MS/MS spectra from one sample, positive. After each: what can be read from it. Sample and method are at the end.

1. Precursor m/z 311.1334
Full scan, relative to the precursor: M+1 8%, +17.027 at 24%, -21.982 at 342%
[84.0808]=11 <C5H10N+>,
[109.0376]=18 <C3H6N2NaO+>,
[136.0761]=83 <C8H10NO+ (loss of C3H10N3NaO4)>,
[152.0823]=58 <C7H10N3O+ (loss of C4H10NNaO4)>,
[155.0433]=22 <C4H8N2NaO3+ (loss of C7H12N2O2)>,
[182.0820]=12 <C9H12NO3+ (loss of C2H8N3NaO2)>,
[190.0174]=11,
[208.1063]=150 <C8H15N3NaO2+ (loss of C3H5NO3)>,
[212.0642]=12 <C6H11N3NaO4+ (loss of C5H9NO)>,
[236.1014]=35 <C9H15N3NaO3+ (loss of C2H5NO2)>,
[254.1122]=67 <C9H17N3NaO4+ (loss of C2H3NO)>,
[293.1197]=16,
[294.1069]=31 <C11H17N3NaO5+ (loss of NH3)>,
[311.1334]=999 <C11H20N4NaO5+ precursor>
Call: C11H20N4NaO5+; most likely C11H20N4O5 as [M+Na]+. No structure assigned. tR 513 s. CE 30.
Chance of each structure for C11H20N4O5 [M+Na]+: Val-Asn-Gly, CC(C)C(N)C(=O)NC(CC(N)=O)C(=O)NCC(=O)O 0.35; something else 0.65

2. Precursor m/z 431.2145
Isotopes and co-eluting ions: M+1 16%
[70.0654]=251 <C4H8N+>,
[110.0716]=393 <C5H8N3+>,
[152.0823]=863 <C7H10N3O+>,
[217.1193]=167 <C9H17N2O4+>,
[236.1037]=205 <C11H14N3O3+ (loss of C7H17NO5)>,
[245.1130]=164 <C10H17N2O5+ (loss of C8H14N2O3)>,
[247.1564]=134 <C13H19N4O+ (loss of C5H12O7)>,
[269.1617]=306 <C12H21N4O3+ (loss of C6H10O5)>,
[293.1614]=262 <C14H21N4O3+ (loss of C4H10O5)>,
[311.1722]=999 <C14H23N4O4+ (loss of C4H8O4)>,
[347.1722]=259 <C17H23N4O4+ (loss of CH8O4)>,
[377.1822]=202 <C18H25N4O5+ (loss of 3 H2O)>,
[395.1932]=644 <C18H27N4O6+ (loss of 2 H2O)>,
[431.2194]=193 <C18H31N4O8+ precursor>
Call: C18H31N4O8+; most likely C18H30N4O8 as [M+H]+. No structure assigned. tR 514 s. CE 30.
Chance of each structure for C18H30N4O8 [M+H]+: CC(C)CC(NC(=O)C(Cc1c[nH]cn1)NCC1(O)OC(CO)C(O)C1O)C(=O)O (in silico) 0.10; CC(C)CC(NC(=O)C(Cc1cnc[nH]1)NC1OC(CO)C(O)C(O)C1O)C(=O)O 0.06; something else 0.84

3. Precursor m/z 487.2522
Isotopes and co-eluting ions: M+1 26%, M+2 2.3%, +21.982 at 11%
[70.0654]=183 <C4H8N+>,
[83.0606]=36,
[84.0449]=35,
[116.0709]=221 <C5H10NO2+>,
[151.0398]=31,
[209.0938]=61,
[226.1192]=919 <C10H16N3O3+>,
[227.1033]=999 <C10H15N2O4+>,
[244.1297]=374 <C10H18N3O4+>,
[245.1328]=67,
[487.2555]=67 <C20H35N6O8+ precursor>
Call: Composition C20H35N6O8+; not identified further. tR 520 s. CE 30.

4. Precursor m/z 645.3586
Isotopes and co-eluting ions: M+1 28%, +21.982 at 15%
[86.0966]=999 <C5H12N+>,
[87.0555]=78 <C3H7N2O+>,
[131.1183]=220 <C6H15N2O+>,
[225.1239]=144 <C11H17N2O3+>,
[234.1089]=78 <C8H16N3O5+>,
[242.1506]=686 <C11H20N3O3+>,
[273.1196]=74,
[285.1568]=99,
[355.2352]=164 <C17H31N4O4+>,
[386.2047]=97 <C16H28N5O6+>,
[404.2152]=316 <C16H30N5O7+>,
[412.2584]=76,
[627.3501]=75,
[645.3549]=212 <C27H49N8O10+ precursor>
Call: C27H49N8O10+; most likely C27H48N8O10 as [M+H]+. No structure assigned. tR 520 s. CE 30.

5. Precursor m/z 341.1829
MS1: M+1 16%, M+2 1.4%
[70.0653]=999 <C4H8N+>,
[115.0869]=179 <C5H11N2O+>,
[116.0709]=254 <C5H10NO2+>,
[147.0767]=235 <C5H11N2O3+ (loss of C10H14N2O2)>,
[180.1136]=95 <C9H14N3O+ (loss of C6H11NO4)>,
[181.0976]=145 <C9H13N2O2+ (loss of C6H12N2O3)>,
[198.1241]=126 <C9H16N3O2+ (loss of C6H9NO3)>,
[208.1084]=120 <C10H14N3O2+ (loss of C5H11NO3)>,
[209.0925]=107 <C10H13N2O3+ (loss of C5H12N2O2)>,
[226.1191]=525 <C10H16N3O3+ (loss of C5H9NO2)>,
[227.1033]=98 <C10H15N2O4+ (loss of C5H10N2O)>,
[244.1298]=657 <C10H18N3O4+ (loss of C5H7NO)>,
[323.1723]=105 <C15H23N4O4+ (loss of H2O)>,
[341.1827]=644 <C15H25N4O5+ precursor>
Call: Composition C15H25N4O5+; not identified further. Likely class: Polypeptides. tR 518 s. CE 30.

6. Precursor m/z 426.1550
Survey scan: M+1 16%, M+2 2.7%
[61.0110]=220 <C2H5S+>,
[96.0446]=792 <C5H6NO+>,
[104.0532]=184 <C4H10NS+>,
[126.0552]=381 <C6H8NO2+>,
[133.0323]=217 <C5H9O2S+>,
[144.0660]=405 <C6H10NO3+>,
[184.0436]=186 <C8H10NO2S+>,
[205.0645]=225,
[230.0489]=257 <C9H12NO4S+ (loss of C6H16N2O5)>,
[247.0754]=270 <C9H15N2O4S+ (loss of C6H13NO5)>,
[325.0858]=275 <C14H17N2O5S+ (loss of CH11NO4)>,
[342.1128]=999 <C14H20N3O5S+ (loss of CH8O4)>,
[372.1235]=835 <C15H22N3O6S+ (loss of 3 H2O)>,
[390.1342]=426 <C15H24N3O7S+ (loss of 2 H2O)>
Call: C15H28N3O9S+; most likely C15H27N3O9S as [M+H]+. No structure assigned. tR 512 s. CE 30.

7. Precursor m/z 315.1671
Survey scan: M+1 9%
[70.0653]=616 <C4H8N+>,
[83.0605]=189 <C4H7N2+>,
[84.0446]=94 <C4H6NO+>,
[90.0552]=524 <C3H8NO2+>,
[180.1136]=357 <C9H14N3O+ (loss of C4H9NO4)>,
[181.0975]=662 <C9H13N2O2+ (loss of C4H10N2O3)>,
[187.1082]=241 <C8H15N2O3+ (loss of C5H8N2O2)>,
[197.8402]=39,
[208.1087]=341 <C10H14N3O2+ (loss of C3H9NO3)>,
[209.0925]=906 <C10H13N2O3+ (loss of C3H10N2O2)>,
[226.1190]=52 <C10H16N3O3+ (loss of C3H7NO2)>,
[272.1721]=62,
[297.1565]=999 <C13H21N4O4+ (loss of H2O)>,
[298.1411]=171 <C13H20N3O5+ (loss of NH3)>
Call: C13H23N4O5+; most likely C13H22N4O5 as [M+H]+. No structure assigned. tR 518 s. CE 30.

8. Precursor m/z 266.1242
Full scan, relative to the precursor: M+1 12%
[86.0602]=76 <C4H8NO+ (loss of C6H12O6)>,
[87.0443]=56,
[97.0286]=39 <C5H5O2+ (loss of C5H15NO5)>,
[98.0602]=124 <C5H8NO+ (loss of C5H12O6)>,
[104.0708]=38 <C4H10NO2+ (loss of C6H10O5)>,
[116.0709]=81 <C5H10NO2+ (loss of C5H10O5)>,
[151.0483]=31,
[169.0589]=63,
[182.0818]=93 <C9H12NO3+ (loss of CH8O4)>,
[194.0817]=41 <C10H12NO3+ (loss of H8O4)>,
[212.0920]=33 <C10H14NO4+ (loss of 3 H2O)>,
[230.1030]=231 <C10H16NO5+ (loss of 2 H2O)>,
[248.1135]=999 <C10H18NO6+ (loss of H2O)>,
[266.1239]=188 <C10H20NO7+ precursor>
Call: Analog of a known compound (O=CC(NCC(O)CO)C(O)C(O)C(O)CO); mass difference +12.0000, +C. Formula C10H19NO7, [M+H]+. The formula is firmer than the structure. tR 522 s. CE 30.

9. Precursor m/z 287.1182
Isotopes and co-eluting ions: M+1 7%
[100.0760]=86 <C5H10NO+ (loss of C6H9N3O2S)>,
[110.0716]=999 <C5H8N3+ (loss of C6H11NO3S)>,
[138.0667]=53 <C6H8N3O+ (loss of C5H11NO2S)>,
[156.0773]=84 <C6H10N3O2+ (loss of C5H9NOS)>,
[171.1496]=99 <C9H19N2O+ (loss of C2N2O2S)>,
[193.1090]=88 <C9H13N4O+ (loss of C2H6O2S)>,
[269.1077]=105 <C11H17N4O2S+ (loss of H2O)>,
[287.1182]=267 <C11H19N4O3S+ precursor>
Call: C11H19N4O3S+; most likely C11H18N4O3S as [M+H]+. No structure assigned. Likely class: Carboxylic acids and derivatives. tR 521 s. CE 30.
Chance of each structure for C11H18N4O3S [M+H]+: Histidylmethionine, CSCCC(NC(=O)C(N)Cc1c[nH]cn1)C(=O)O 0.30; methionylhistidine, CSCCC(N)C(=O)NC(Cc1cnc[nH]1)C(=O)O 0.05; something else 0.65

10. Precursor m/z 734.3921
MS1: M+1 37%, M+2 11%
[70.0653]=347 <C4H8N+>,
[72.0810]=270 <C4H10N+>,
[104.0531]=160 <C4H10NS+>,
[147.1132]=151 <C6H15N2O2+>,
[169.1339]=133 <C9H17N2O+>,
[197.1290]=205 <C10H17N2O2+>,
[201.1059]=122 <C9H17N2OS+>,
[229.1011]=139,
[244.1663]=465 <C11H22N3O3+>,
[328.1697]=525,
[360.1925]=140,
[407.2295]=171 <C20H31N4O5+>,
[491.2332]=193 <C24H35N4O5S+>,
[734.3922]=999 <C35H56N7O8S+ precursor>
Call: C35H56N7O8S+; most likely C35H55N7O8S as [M+H]+. No structure assigned. Likely class: Polypeptides. tR 515 s. CE 30.
Chance of each structure for C35H55N7O8S [M+H]+: CSCCC(N)C(=O)N1CCCC1C(=O)NC(C(=O)NC(Cc1ccc(O)cc1)C(=O)N1CCCC1C(=O)NC(CCCCN)C(=O)O)C(C)C (in silico) 0.14; something else 0.86

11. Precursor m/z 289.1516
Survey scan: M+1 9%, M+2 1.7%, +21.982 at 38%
[72.0810]=527 <C4H10N+>,
[87.0556]=73 <C3H7N2O+>,
[127.0395]=53 <C6H7O3+ (loss of C5H14N4O2)>,
[127.0869]=158 <C6H11N2O+ (loss of C5H10N2O4)>,
[141.1026]=196 <C7H13N2O+ (loss of C4H8N2O4)>,
[152.0710]=125 <C8H10NO2+ (loss of C3H11N3O3)>,
[169.0976]=217 <C8H13N2O2+ (loss of C3H8N2O3)>,
[175.1083]=90 <C7H15N2O3+ (loss of C4H6N2O2)>,
[185.0927]=83 <C8H13N2O3+ (loss of C3H8N2O2)>,
[186.1243]=999 <C8H16N3O2+ (loss of C3H5NO3)>,
[213.0877]=52 <C9H13N2O4+ (loss of C2H8N2O)>,
[214.1192]=303 <C9H16N3O3+ (loss of C2H5NO2)>,
[255.0985]=160,
[272.1254]=51 <C11H18N3O5+ (loss of NH3)>
Call: C11H21N4O5+; most likely C11H20N4O5 as [M+H]+. No structure assigned. tR 512 s. CE 30.
Chance of each structure for C11H20N4O5 [M+H]+: Asn-Val-Gly, CC(C)C(NC(=O)C(N)CC(N)=O)C(=O)NCC(=O)O 0.18; something else 0.82

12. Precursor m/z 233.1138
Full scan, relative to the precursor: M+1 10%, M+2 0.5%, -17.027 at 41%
[72.0809]=735 <C4H10N+ (loss of C5H7NO5)>,
[88.0395]=709 <C3H6NO2+ (loss of C6H11NO3)>,
[118.0865]=999 <C5H12NO2+ (loss of C4H5NO3)>,
[127.0869]=350 <C6H11N2O+ (loss of C3H6O4)>,
[141.1025]=37 <C7H13N2O+ (loss of C2H4O4)>,
[142.0867]=142 <C7H12NO2+ (loss of C2H5NO3)>,
[152.0710]=535 <C8H10NO2+ (loss of CH7NO3)>,
[169.0976]=99 <C8H13N2O2+ (loss of CH2O2 + H2O)>,
[170.0813]=81 <C8H12NO3+ (loss of CH5NO2)>,
[173.0926]=309 <C7H13N2O3+ (loss of C2H4O2)>,
[187.1082]=964 <C8H15N2O3+ (loss of CH2O2)>,
[198.0766]=448 <C9H12NO4+ (loss of H2O + NH3)>,
[215.1030]=146 <C9H15N2O4+ (loss of H2O)>,
[233.1139]=315 <C9H17N2O5+ precursor>
Call: Level 3: related to the [M+H]+ ion of aspartylleucine, CC(C)CC(NC(=O)C(N)CC(=O)O)C(=O)O, with -CH2 (-14.0157 Da). Ion C9H17N2O5+, neutral C9H16N2O5. Reads as one CH2 fewer (demethylated form or lower homolog). The formula is firmer than the structure. tR 515 s. CE 30.

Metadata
Sample origin: Homo sapiens
Instrument: Thermo Q Exactive Plus Orbitrap
This injection: method: HILIC, positive mode; material: jejunum lumen supernatant; time: time point 11; factor: Time point 11
Study: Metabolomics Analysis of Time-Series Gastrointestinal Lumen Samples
